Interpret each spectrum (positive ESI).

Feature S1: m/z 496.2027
Masse 137.060, Int. 100 <C8H9O2+>
Masse 85.029, Int. 51 <C4H5O2+>
Masse 145.049, Int. 22 <C6H9O4+>
Masse 113.024, Int. 20 <C5H5O3+>
Masse 219.065, Int. 17 <C12H11O4+>
Masse 127.040, Int. 15 <C6H7O3+>
Masse 249.075, Int. 15 <C13H13O5+>
Masse 257.064, Int. 14
Masse 165.055, Int. 14 <C9H9O3+>
Masse 263.091, Int. 13 <C14H15O5+>
Masse 155.070, Int. 12 <C8H11O3+>
Masse 179.070, Int. 12 <C10H11O3+>
Masse 336.964, Int. 11
Masse 275.075, Int. 11 <C11H15O8+>
Masse 131.034, Int. 11 <C5H7O4+>
Masse 337.006, Int. 10
Masse 357.960, Int. 7
Masse 180.087, Int. 7 <C6H14NO5+>
Masse 334.945, Int. 6
Masse 160.841, Int. 6
Masse 337.057, Int. 6
Masse 87.045, Int. 6 <C4H7O2+>
Best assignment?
Ion C20H34NO13+, likely [M+NH4]+ of C20H30O13; structure open. Elutes at 3.1 min.

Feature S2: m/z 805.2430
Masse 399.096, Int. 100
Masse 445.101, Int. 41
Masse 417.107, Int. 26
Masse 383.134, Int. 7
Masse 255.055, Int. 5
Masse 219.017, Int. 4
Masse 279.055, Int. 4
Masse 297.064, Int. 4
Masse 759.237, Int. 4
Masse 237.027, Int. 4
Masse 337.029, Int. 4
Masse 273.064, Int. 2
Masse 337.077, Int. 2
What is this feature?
Not annotated. Elutes at 3.2 min.

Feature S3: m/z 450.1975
Masse 133.050, Int. 100 <C5H9O4+>
Masse 115.039, Int. 94 <C5H7O3+>
Masse 87.045, Int. 33 <C4H7O2+>
Masse 97.029, Int. 32 <C5H5O2+>
Masse 121.065, Int. 27 <C8H9O+>
Masse 85.029, Int. 25 <C4H5O2+>
Masse 145.065, Int. 22 <C10H9O+>
Masse 145.050, Int. 22 <C6H9O4+>
Masse 217.086, Int. 19 <C13H13O3+>
Masse 150.076, Int. 18 <C5H12NO4+>
Masse 69.034, Int. 15 <C4H5O+>
Masse 163.075, Int. 14 <C10H11O2+>
Masse 187.075, Int. 12 <C12H11O2+>
Masse 205.086, Int. 11 <C12H13O3+>
Masse 127.039, Int. 10 <C6H7O3+>
Masse 175.075, Int. 9 <C11H11O2+>
Masse 235.097, Int. 7 <C13H15O4+>
Masse 265.107, Int. 6
Masse 259.081, Int. 5 <C11H15O7+>
Masse 247.097, Int. 5 <C14H15O4+>
Masse 163.060, Int. 4 <C6H11O5+>
Masse 229.087, Int. 4
What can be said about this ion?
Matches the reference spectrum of osmanthuside H. Formula C19H28O11, ion [M+NH4]+, structure OCC1(O)COC(OCC2OC(OCCc3ccc(O)cc3)C(O)C(O)C2O)C1O. Alternative with the same formula: Darendoside A (OCC1OC(OCCc2ccc(O)cc2)C(OC2OCC(O)(CO)C2O)C(O)C1O). Belongs to Organooxygen compounds. Elutes at 3.3 min.

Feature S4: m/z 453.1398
Masse 139.039, Int. 100 <C7H7O3+>
Masse 123.044, Int. 48 <C7H7O2+>
Masse 142.086, Int. 36
Masse 85.029, Int. 30 <C4H5O2+>
Masse 291.086, Int. 25 <C15H15O6+>
Masse 304.139, Int. 25
Masse 184.097, Int. 24
Masse 165.055, Int. 22 <C9H9O3+>
Masse 127.039, Int. 13 <C6H7O3+>
Masse 453.136, Int. 12 <C21H25O11+ precursor>
Masse 145.050, Int. 9 <C6H9O4+>
Masse 147.044, Int. 8 <C9H7O2+>
Masse 151.039, Int. 7 <C8H7O3+>
Masse 97.029, Int. 7 <C5H5O2+>
Masse 273.077, Int. 7 <C15H13O5+>
Masse 69.034, Int. 5 <C4H5O+>
Masse 208.099, Int. 5
Masse 153.054, Int. 5 <C8H9O3+>
Masse 311.240, Int. 4
Masse 101.119, Int. 4
Masse 163.039, Int. 3
Masse 283.827, Int. 3
Annotation?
Ion C21H25O11+, likely [M+H]+ of C21H24O11; structure open. Class: Flavonoids. Elutes at 3.5 min.

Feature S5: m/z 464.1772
Masse 129.018, Int. 100 <C5H5O4+>
Masse 145.050, Int. 69 <C6H9O4+>
Masse 85.029, Int. 50 <C4H5O2+>
Masse 121.065, Int. 43 <C8H9O+>
Masse 127.039, Int. 37 <C6H7O3+>
Masse 97.029, Int. 22 <C5H5O2+>
Masse 111.008, Int. 18 <C5H3O3+>
Masse 163.061, Int. 17 <C6H11O5+>
Masse 187.075, Int. 16 <C12H11O2+>
Masse 147.029, Int. 15 <C5H7O5+>
Masse 205.086, Int. 15 <C12H13O3+>
Masse 145.065, Int. 11 <C10H9O+>
Masse 163.076, Int. 9 <C10H11O2+>
Masse 249.076, Int. 8 <C13H13O5+>
Masse 229.087, Int. 6 <C14H13O3+>
Masse 273.061, Int. 6 <C11H13O8+>
Masse 247.097, Int. 6 <C14H15O4+>
Masse 101.024, Int. 6 <C4H5O3+>
Masse 221.082, Int. 6 <C12H13O4+>
Masse 91.040, Int. 5 <C3H7O3+>
Masse 265.109, Int. 4 <C14H17O5+>
Masse 203.071, Int. 4 <C12H11O3+>
Which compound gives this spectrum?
Ion C19H30NO12+, likely [M+NH4]+ of C19H26O12; structure open. Class: Organooxygen compounds. Elutes at 3.5 min.

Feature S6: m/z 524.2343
Masse 213.112, Int. 100 <C11H17O4+>
Masse 167.070, Int. 14 <C9H11O3+>
Masse 195.102, Int. 11 <C11H15O3+>
Masse 133.050, Int. 10 <C5H9O4+>
Masse 115.039, Int. 9 <C5H7O3+>
Masse 163.075, Int. 9 <C10H11O2+>
Masse 150.076, Int. 4 <C5H12NO4+>
Masse 87.045, Int. 4
Masse 97.029, Int. 4
Best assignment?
Ion C22H38NO13+, likely [M+NH4]+ of C22H34O13; structure open. Class: Organooxygen compounds. Elutes at 3.8 min.
Candidates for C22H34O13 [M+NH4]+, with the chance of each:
- COc1cc(CCCO)cc(OC)c1OC1OC(COC2OCC(O)C(O)C2O)C(O)C(O)C1O (in silico) (0.14)
- something else (0.86)

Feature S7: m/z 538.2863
Masse 209.154, Int. 100 <C13H21O2+>
Masse 191.143, Int. 67 <C13H19O+>
Masse 227.164, Int. 42 <C13H23O3+>
Masse 173.133, Int. 38 <C13H17+>
Masse 115.039, Int. 37 <C5H7O3+>
Masse 133.050, Int. 32 <C5H9O4+>
Masse 133.101, Int. 29 <C10H13+>
Masse 153.091, Int. 20 <C9H13O2+>
Masse 97.029, Int. 19 <C5H5O2+>
Masse 109.101, Int. 17 <C8H13+>
Masse 87.045, Int. 16 <C4H7O2+>
Masse 83.050, Int. 15 <C5H7O+>
Masse 149.133, Int. 14 <C11H17+>
Masse 109.065, Int. 14 <C7H9O+>
Masse 139.112, Int. 13 <C9H15O+>
Masse 147.117, Int. 13 <C11H15+>
Masse 207.065, Int. 12 <C11H11O4+>
Masse 167.143, Int. 11 <C11H19O+>
Masse 95.050, Int. 10 <C6H7O+>
Masse 121.102, Int. 10 <C9H13+>
Masse 135.117, Int. 9 <C10H15+>
Masse 163.148, Int. 8 <C12H19+>
Which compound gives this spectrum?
Ion C24H44NO12+, likely [M+NH4]+ of C24H40O12; structure open. Elutes at 3.8 min.

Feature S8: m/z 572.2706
Masse 137.060, Int. 100 <C8H9O2+>
Masse 167.070, Int. 77 <C9H11O3+>
Masse 163.075, Int. 75 <C10H11O2+>
Masse 357.169, Int. 49
Masse 375.180, Int. 33 <C21H27O6+>
Masse 325.143, Int. 28
Masse 151.075, Int. 15 <C9H11O2+>
Masse 203.107, Int. 11 <C13H15O2+>
Masse 193.086, Int. 8 <C11H13O3+>
Masse 175.076, Int. 6 <C11H11O2+>
Masse 179.070, Int. 6 <C10H11O3+>
Masse 293.116, Int. 5 <C19H17O3+>
Masse 251.128, Int. 5 <C14H19O4+>
Masse 177.091, Int. 5 <C11H13O2+>
Masse 233.116, Int. 5
Masse 221.117, Int. 4
Masse 187.076, Int. 4
Masse 131.050, Int. 3
Masse 133.065, Int. 3
Masse 572.277, Int. 3 <C27H42NO12+ precursor>
Masse 147.081, Int. 3
Masse 145.050, Int. 3
Best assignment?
Ion C27H42NO12+, likely [M+NH4]+ of C27H38O12; structure open. Class: Lignan glycosides. Elutes at 4.2 min.
Candidates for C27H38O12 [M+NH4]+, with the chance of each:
- COc1cc(CC(COC2OC(CO)C(O)C(O)C2O)C(CO)Cc2cc(OC)c(O)c(OC)c2)ccc1O (in silico) (0.11)
- COc1cc(CC(CO)C(COC2OC(CO)C(O)C(O)C2O)Cc2cc(OC)c(O)c(OC)c2)ccc1O (in silico) (0.06)
- something else (0.83)

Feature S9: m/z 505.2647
Masse 175.148, Int. 100 <C13H19+>
Masse 133.101, Int. 17 <C10H13+>
Masse 119.086, Int. 17 <C9H11+>
Masse 115.039, Int. 13 <C5H7O3+>
Masse 133.050, Int. 12 <C5H9O4+>
Masse 193.159, Int. 12 <C13H21O+>
Masse 211.169, Int. 9 <C13H23O2+>
Masse 97.029, Int. 6 <C5H5O2+>
Masse 87.045, Int. 6 <C4H7O2+>
Masse 69.034, Int. 4
Masse 95.086, Int. 4
Masse 85.029, Int. 3
Masse 135.117, Int. 3
Masse 81.070, Int. 2
Which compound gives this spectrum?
Ion formula C24H41O11+; adduct and structure open. Elutes at 4.3 min.

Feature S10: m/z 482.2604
Masse 153.127, Int. 100 <C10H17O+>
Masse 133.050, Int. 40 <C5H9O4+>
Masse 115.039, Int. 30 <C5H7O3+>
Masse 135.117, Int. 18 <C10H15+>
Masse 97.029, Int. 9 <C5H5O2+>
Masse 87.045, Int. 7 <C4H7O2+>
Masse 85.029, Int. 6 <C4H5O2+>
Masse 315.181, Int. 5 <C16H27O6+>
Masse 69.034, Int. 5 <C4H5O+>
Masse 93.070, Int. 5 <C7H9+>
Masse 107.086, Int. 5 <C8H11+>
Masse 165.128, Int. 4
Masse 145.049, Int. 3
Masse 336.984, Int. 3
Masse 337.017, Int. 3
Masse 71.050, Int. 3
Masse 195.137, Int. 3
Masse 125.133, Int. 3
Masse 81.071, Int. 2
Masse 279.158, Int. 2
Masse 69.071, Int. 2
Masse 261.150, Int. 2
Identity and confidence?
Ion C21H40NO11+, likely [M+NH4]+ of C21H36O11; structure open. Elutes at 4.3 min.
Candidates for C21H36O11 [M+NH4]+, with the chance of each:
- C=CC1(C)CCC(C(C)(C)OC2OC(COC3OCC(O)(CO)C3O)C(O)C(O)C2O)O1 (0.13)
- CC1(C)C2CCC(O)(COC3OC(COC4OCC(O)(CO)C4O)C(O)C(O)C3O)C1C2 (0.04)
- CC1(C)OC2(C)CCC1CC2OC1OC(COC2OCC(O)(CO)C2O)C(O)C(O)C1O (0.04)
- Linalool oxide D 3-[apiosyl-(1->6)-glucoside], C=CC1(C)CCC(OC2OC(COC3OCC(O)(CO)C3O)C(O)C(O)C2O)C(C)(C)O1 (0.04)
- something else (0.75)

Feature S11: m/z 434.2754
Masse 209.154, Int. 100 <C13H21O2+>
Masse 227.164, Int. 91 <C13H23O3+>
Masse 191.143, Int. 37 <C13H19O+>
Masse 133.101, Int. 14 <C10H13+>
Masse 173.132, Int. 12 <C13H17+>
Masse 147.117, Int. 11 <C11H15+>
Masse 115.075, Int. 9 <C6H11O2+>
Masse 288.059, Int. 6
Masse 153.091, Int. 6 <C9H13O2+>
Masse 97.065, Int. 6 <C6H9O+>
Masse 434.274, Int. 5 <C21H40NO8+ precursor>
Masse 314.074, Int. 4
Masse 165.127, Int. 4 <C11H17O+>
Masse 368.085, Int. 4
Masse 109.102, Int. 4
Masse 163.148, Int. 4
Masse 109.065, Int. 3
Masse 398.095, Int. 3
Masse 121.101, Int. 3
Masse 284.063, Int. 3
Masse 380.084, Int. 2
Masse 416.106, Int. 2
Best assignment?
Ion C21H40NO8+, likely [M+NH4]+ of C21H36O8; structure open. Elutes at 4.4 min.

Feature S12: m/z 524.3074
Masse 177.164, Int. 100 <C13H21+>
Masse 115.039, Int. 69 <C5H7O3+>
Masse 133.050, Int. 68 <C5H9O4+>
Masse 97.029, Int. 28 <C5H5O2+>
Masse 121.101, Int. 25 <C9H13+>
Masse 195.175, Int. 24 <C13H23O+>
Masse 87.045, Int. 20 <C4H7O2+>
Masse 85.029, Int. 18 <C4H5O2+>
Masse 69.034, Int. 16 <C4H5O+>
Masse 145.050, Int. 11 <C6H9O4+>
Masse 150.076, Int. 10 <C5H12NO4+>
Masse 137.133, Int. 10 <C10H17+>
Masse 107.086, Int. 9 <C8H11+>
Masse 135.117, Int. 9 <C10H15+>
Masse 95.086, Int. 7 <C7H11+>
Masse 127.039, Int. 5 <C6H7O3+>
Masse 277.092, Int. 4 <C11H17O8+>
Masse 295.102, Int. 4 <C11H19O9+>
Masse 259.081, Int. 4 <C11H15O7+>
Masse 309.206, Int. 3
Masse 163.060, Int. 3 <C6H11O5+>
Masse 109.101, Int. 3 <C8H13+>
What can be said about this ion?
C24H42O11, [M+NH4]+, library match (level 2). SMILES CC(O)C=CC1C(C)CC(OC2OC(COC3OCC(O)(CO)C3O)C(O)C(O)C2O)CC1(C)C Regioisomers cannot be ruled out by MS2. Class: Prenol lipids. Elutes at 4.4 min.

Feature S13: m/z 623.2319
Masse 623.230, Int. 100 <C28H40NaO14+ precursor>
Masse 413.157, Int. 22 <C21H26NaO7+>
Masse 234.086, Int. 18 <C11H15NaO4+•>
Masse 235.094, Int. 11 <C11H16NaO4+>
Masse 203.053, Int. 9 <C6H12NaO6+>
Masse 557.573, Int. 5
Masse 438.397, Int. 4
Masse 201.038, Int. 4 <C6H10NaO6+>
Masse 440.719, Int. 4
Masse 113.022, Int. 4 <C3H6NaO3+>
Masse 55.996, Int. 3
Masse 61.972, Int. 3
Masse 67.888, Int. 3
Identity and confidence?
Ion C28H40NaO14+, likely [M+Na]+ of C28H40O14; structure open. Elutes at 4.5 min.
Candidates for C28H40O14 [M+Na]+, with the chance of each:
- COc1cc(C(OC2OC(CO)C(O)C(O)C2O)C(CO)Oc2c(OC)cc(CCCO)cc2OC)cc(OC)c1O (in silico) (0.15)
- something else (0.85)

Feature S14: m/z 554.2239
Masse 327.123, Int. 100 <C19H19O5+>
Masse 345.133, Int. 71 <C19H21O6+>
Masse 285.112, Int. 44 <C17H17O4+>
Masse 137.060, Int. 6 <C8H9O2+>
Masse 357.133, Int. 6 <C20H21O6+>
Masse 297.112, Int. 4
Masse 309.113, Int. 4
Masse 153.055, Int. 3
Masse 203.069, Int. 2
Annotation?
Ion C26H36NO12+, likely [M+NH4]+ of C26H32O12; structure open. Class: 2-arylbenzofuran flavonoids. Elutes at 4.5 min.

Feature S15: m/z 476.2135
Masse 115.039, Int. 100 <C5H7O3+>
Masse 133.050, Int. 97 <C5H9O4+>
Masse 87.045, Int. 44 <C4H7O2+>
Masse 165.091, Int. 42 <C10H13O2+>
Masse 97.029, Int. 42 <C5H5O2+>
Masse 69.034, Int. 23 <C4H5O+>
Masse 85.029, Int. 23 <C4H5O2+>
Masse 150.076, Int. 13 <C5H12NO4+>
Masse 145.050, Int. 11 <C6H9O4+>
Masse 137.060, Int. 8
Masse 127.039, Int. 6 <C6H7O3+>
Masse 57.034, Int. 5 <C3H5O+>
Masse 189.091, Int. 5 <C12H13O2+>
Masse 243.102, Int. 4 <C15H15O3+>
Masse 201.091, Int. 3
Masse 207.102, Int. 3 <C12H15O3+>
Masse 231.101, Int. 3 <C14H15O3+>
Masse 162.076, Int. 2
Masse 169.049, Int. 2 <C8H9O4+>
Masse 180.087, Int. 2 <C6H14NO5+>
Masse 241.070, Int. 2 <C11H13O6+>
Masse 277.092, Int. 2 <C11H17O8+>
What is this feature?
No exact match. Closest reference: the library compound, CC(C)=CCc1cc(OC2OC(COC3OCC(O)(CO)C3O)C(O)C(O)C2O)ccc1O ([M+NH4]+ 490.2283), shifted by -14.0157 (-CH2). Formula C21H30O11, [M+NH4]+. Most simply one CH2 fewer (demethylated form or lower homolog), position undetermined. The formula is firmer than the structure. Elutes at 4.8 min.

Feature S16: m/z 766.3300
Masse 371.149, Int. 100 <C21H23O6+>
Masse 339.123, Int. 39 <C20H19O5+>
Masse 329.138, Int. 19 <C19H21O5+>
Masse 359.149, Int. 18 <C20H23O6+>
Masse 389.160, Int. 11 <C21H25O7+>
Masse 357.133, Int. 9 <C20H21O6+>
Masse 193.086, Int. 7 <C11H13O3+>
Masse 177.091, Int. 7 <C11H13O2+>
Masse 167.070, Int. 6 <C9H11O3+>
Masse 189.091, Int. 5 <C12H13O2+>
Masse 209.081, Int. 4
Masse 191.071, Int. 3
Masse 163.075, Int. 2
Masse 341.137, Int. 2
Masse 137.060, Int. 2
Masse 343.156, Int. 2
Masse 327.124, Int. 2
Masse 177.055, Int. 2
Masse 219.102, Int. 2
Masse 311.127, Int. 2
Best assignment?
Ion C37H52NO16+, likely [M+NH4]+ of C37H48O16; structure open. Class: 2-arylbenzofuran flavonoids. Elutes at 4.9 min.

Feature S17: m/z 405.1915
Masse 167.070, Int. 100 <C9H11O3+>
Masse 137.060, Int. 33 <C8H9O2+>
Masse 193.086, Int. 29 <C11H13O3+>
Masse 163.075, Int. 24 <C10H11O2+>
Masse 207.065, Int. 9 <C11H11O4+>
Masse 161.060, Int. 8 <C10H9O2+>
Masse 181.086, Int. 8 <C10H13O3+>
Masse 355.155, Int. 6 <C21H23O5+ (CH6O2 lost)>
Masse 131.049, Int. 5 <C9H7O+>
Masse 151.075, Int. 4 <C9H11O2+>
Masse 323.127, Int. 4 <C20H19O4+ (C2H10O3 lost)>
Masse 179.069, Int. 3
Masse 175.039, Int. 3
Masse 219.102, Int. 3
Masse 177.091, Int. 3
Masse 107.049, Int. 2
Masse 147.044, Int. 2
Masse 233.117, Int. 2
Masse 187.075, Int. 2
Masse 133.065, Int. 2
Masse 173.059, Int. 2
Annotation?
Ion formula C22H29O7+; adduct and structure open. Elutes at 4.9 min.

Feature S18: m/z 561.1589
Masse 561.158, Int. 100 <C25H30NaO13+ precursor>
Masse 317.084, Int. 31 <C11H18NaO9+>
Masse 399.272, Int. 27
Masse 335.095, Int. 11 <C11H20NaO10+>
Masse 453.100, Int. 9 <C18H22NaO12+>
Masse 321.058, Int. 6 <C13H14NaO8+>
Masse 249.052, Int. 6 <C14H10NaO3+>
Masse 517.169, Int. 6 <C24H30NaO11+ (CO2 lost)>
Masse 267.063, Int. 5 <C14H12NaO4+>
Masse 193.049, Int. 2 <C10H9O4+>
Masse 207.064, Int. 1
Masse 159.006, Int. 1
What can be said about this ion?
Ion C25H30NaO13+, likely [M+Na]+ of C25H30O13; structure open. Elutes at 4.9 min.

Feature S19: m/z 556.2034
Masse 91.055, Int. 100 <C7H7+>
Masse 115.039, Int. 75 <C5H7O3+>
Masse 133.050, Int. 71 <C5H9O4+>
Masse 87.045, Int. 32 <C4H7O2+>
Masse 97.029, Int. 28 <C5H5O2+>
Masse 69.034, Int. 18 <C4H5O+>
Masse 85.029, Int. 13 <C4H5O2+>
Masse 269.082, Int. 12 <C16H13O4+>
Masse 145.050, Int. 8 <C6H9O4+>
Masse 323.089, Int. 7
Masse 245.081, Int. 7 <C14H13O4+>
Masse 179.071, Int. 5 <C10H11O3+>
Masse 341.101, Int. 4
Masse 311.091, Int. 4
Masse 57.034, Int. 4 <C3H5O+>
Masse 127.039, Int. 4
Masse 353.101, Int. 4
Masse 257.080, Int. 3
Masse 293.080, Int. 3
Masse 137.059, Int. 3
Masse 371.115, Int. 3
Masse 167.034, Int. 3
Which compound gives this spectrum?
Ion C25H34NO13+, likely [M+NH4]+ of C25H30O13; structure open. Elutes at 4.9 min.
Candidates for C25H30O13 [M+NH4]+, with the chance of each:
- O=C(OCc1ccccc1)c1cc(O)ccc1OC1OC(COC2OCC(O)C(O)C2O)C(O)C(O)C1O (in silico) (0.08)
- O=C(OCc1ccccc1)c1c(O)cccc1OC1OC(COC2OCC(O)C(O)C2O)C(O)C(O)C1O (in silico) (0.05)
- O=C(OCc1ccccc1)c1ccc(OC2OC(COC3OCC(O)C(O)C3O)C(O)C(O)C2O)cc1O (0.04)
- something else (0.83)

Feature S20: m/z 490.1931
Masse 129.018, Int. 100 <C5H5O4+>
Masse 165.091, Int. 52 <C10H13O2+>
Masse 85.029, Int. 51 <C4H5O2+>
Masse 145.050, Int. 50 <C6H9O4+>
Masse 127.039, Int. 36 <C6H7O3+>
Masse 111.008, Int. 26 <C5H3O3+>
Masse 97.029, Int. 23 <C5H5O2+>
Masse 147.029, Int. 12 <C5H7O5+>
Masse 101.024, Int. 12 <C4H5O3+>
Masse 163.060, Int. 9 <C6H11O5+>
Masse 147.080, Int. 7 <C10H11O+>
Masse 73.029, Int. 7 <C3H5O2+>
Masse 144.066, Int. 6
Masse 273.059, Int. 5
Masse 119.034, Int. 5 <C4H7O4+>
Masse 180.086, Int. 5 <C6H14NO5+>
Masse 83.013, Int. 5 <C4H3O2+>
Masse 231.101, Int. 5 <C14H15O3+>
Masse 164.056, Int. 4 <C5H10NO5+>
Masse 91.039, Int. 4 <C3H7O3+>
Masse 275.091, Int. 4
Masse 137.060, Int. 4
What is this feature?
Ion C21H32NO12+, likely [M+NH4]+ of C21H28O12; structure open. Elutes at 5.0 min.

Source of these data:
Species: Cinnamomum verum
Instrument: Orbitrap Fusion
Material: leaf
Setting: botanical garden, adult live plants
Dataset: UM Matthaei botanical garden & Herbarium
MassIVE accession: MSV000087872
